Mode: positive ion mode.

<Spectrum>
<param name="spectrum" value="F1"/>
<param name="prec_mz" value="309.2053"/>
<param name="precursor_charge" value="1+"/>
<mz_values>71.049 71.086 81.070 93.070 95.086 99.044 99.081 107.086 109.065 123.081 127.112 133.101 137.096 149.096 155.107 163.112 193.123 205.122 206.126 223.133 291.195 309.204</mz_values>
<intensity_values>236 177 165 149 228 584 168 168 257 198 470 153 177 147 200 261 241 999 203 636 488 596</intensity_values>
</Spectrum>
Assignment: Not annotated. tR 4.4 min.

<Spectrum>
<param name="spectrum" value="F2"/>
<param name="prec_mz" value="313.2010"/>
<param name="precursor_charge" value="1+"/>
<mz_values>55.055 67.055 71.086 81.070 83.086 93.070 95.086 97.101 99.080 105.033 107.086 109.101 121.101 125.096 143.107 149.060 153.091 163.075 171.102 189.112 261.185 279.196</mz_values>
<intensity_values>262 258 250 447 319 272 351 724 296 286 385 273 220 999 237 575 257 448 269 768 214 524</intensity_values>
<ion>"C4H7+" "C5H7+" "C5H11+" "C6H9+" "C6H11+" "C7H9+" "C7H11+" "C7H13+" "C6H11O+" "C7H5O+" "C8H11+" "C8H13+" "C9H13+ (loss of C8H16O5)" "C8H13O+ (loss of C9H16O4)" "C8H15O2+ (loss of C9H14O3)" "C9H9O2+ (loss of C8H20O3)" "C9H13O2+ (loss of C8H16O3)" "C10H11O2+ (loss of C7H18O3)" "C9H15O3+ (loss of C8H14O2)" "C9H17O4+ (loss of C8H12O)" "" ""</ion>
</Spectrum>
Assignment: Best ion formula, uncertain: C17H29O5+. Confidence 0.88. tR 4.4 min.

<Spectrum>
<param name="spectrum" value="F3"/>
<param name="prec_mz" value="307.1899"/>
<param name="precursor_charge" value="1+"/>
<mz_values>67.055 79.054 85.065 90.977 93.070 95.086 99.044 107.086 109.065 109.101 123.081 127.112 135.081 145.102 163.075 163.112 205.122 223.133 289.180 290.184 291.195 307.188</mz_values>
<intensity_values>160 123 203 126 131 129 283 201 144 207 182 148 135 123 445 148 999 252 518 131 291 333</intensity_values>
<ion>"C5H7+" "C6H7+" "C5H9O+" "" "C7H9+" "C7H11+" "C5H7O2+" "C8H11+" "C7H9O+ (loss of C11H18O3)" "C8H13+ (loss of C10H14O4)" "C8H11O+ (loss of C10H16O3)" "C8H15O+ (loss of C10H12O3)" "C9H11O+ (loss of C9H16O3)" "C11H13+ (loss of C7H14O4)" "C10H11O2+ (loss of C8H16O2)" "C11H15O+ (loss of C7H12O3)" "C13H17O2+ (loss of C5H10O2)" "C13H19O3+ (loss of C5H8O)" "C18H25O3+ (loss of H2O)" "" "" "C18H27O4+ (precursor)"</ion>
</Spectrum>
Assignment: The ion is C18H27O4+. Confidence 1.00. tR 4.4 min.

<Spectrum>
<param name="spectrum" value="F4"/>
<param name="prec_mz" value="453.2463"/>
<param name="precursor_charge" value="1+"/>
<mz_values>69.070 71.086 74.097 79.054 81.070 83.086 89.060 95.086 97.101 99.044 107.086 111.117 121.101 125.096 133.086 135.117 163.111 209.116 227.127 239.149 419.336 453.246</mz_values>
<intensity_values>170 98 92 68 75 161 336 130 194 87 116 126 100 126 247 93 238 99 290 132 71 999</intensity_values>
<ion>"C5H9+" "C5H11+" "" "C6H7+" "C6H9+" "C6H11+" "C4H9O2+" "C7H11+" "C7H13+" "C5H7O2+" "C8H11+" "C8H15+" "C9H13+" "C8H13O+" "C6H13O3+" "C10H15+" "C11H15O+" "C10H18NaO3+" "C12H19O4+" "C10H23O6+" "" "C22H38NaO8+ (precursor)"</ion>
</Spectrum>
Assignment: The ion is C22H38NaO8+. This ion alone may not settle the call. Confidence 0.95. tR 4.4 min.

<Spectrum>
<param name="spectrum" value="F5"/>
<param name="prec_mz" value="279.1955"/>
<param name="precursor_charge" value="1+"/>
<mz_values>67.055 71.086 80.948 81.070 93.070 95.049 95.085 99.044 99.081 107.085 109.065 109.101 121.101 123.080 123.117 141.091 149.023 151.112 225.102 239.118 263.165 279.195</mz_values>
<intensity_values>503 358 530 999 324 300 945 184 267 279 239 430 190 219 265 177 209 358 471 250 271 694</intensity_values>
<ion>"C5H7+" "C5H11+" "" "C6H9+ (loss of C11H18O3)" "C7H9+ (loss of C10H18O3)" "C6H7O+ (loss of C11H20O2)" "C7H11+ (loss of C10H16O3)" "C5H7O2+ (loss of C12H20O)" "C6H11O+ (loss of C11H16O2)" "C8H11+ (loss of C9H16O3)" "C7H9O+ (loss of C10H18O2)" "C8H13+ (loss of C9H14O3)" "C9H13+ (loss of C8H14O3)" "C8H11O+ (loss of C9H16O2)" "C9H15+ (loss of C8H12O3)" "C8H13O2+ (loss of C9H14O)" "" "C10H15O+ (loss of C7H12O2)" "" "" "C16H23O3+ (loss of CH4)" "C17H27O3+ (precursor)"</ion>
</Spectrum>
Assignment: The ion is C17H27O3+. Confidence 0.96. Co-elutes with F2, which gives this ion as a fragment: possibly formed in the source. tR 4.4 min.

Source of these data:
Organism: Homo sapiens
Mass spectrometer: Q Exactive
Preparation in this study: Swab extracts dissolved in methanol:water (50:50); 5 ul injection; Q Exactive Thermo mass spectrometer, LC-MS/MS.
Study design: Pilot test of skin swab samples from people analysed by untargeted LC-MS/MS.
Material: skin swab
Method: Q Exactive, LC-MS/MS
Extract: methanol:water (50:50)
Dataset: CMI Loreal pilot swab samples test
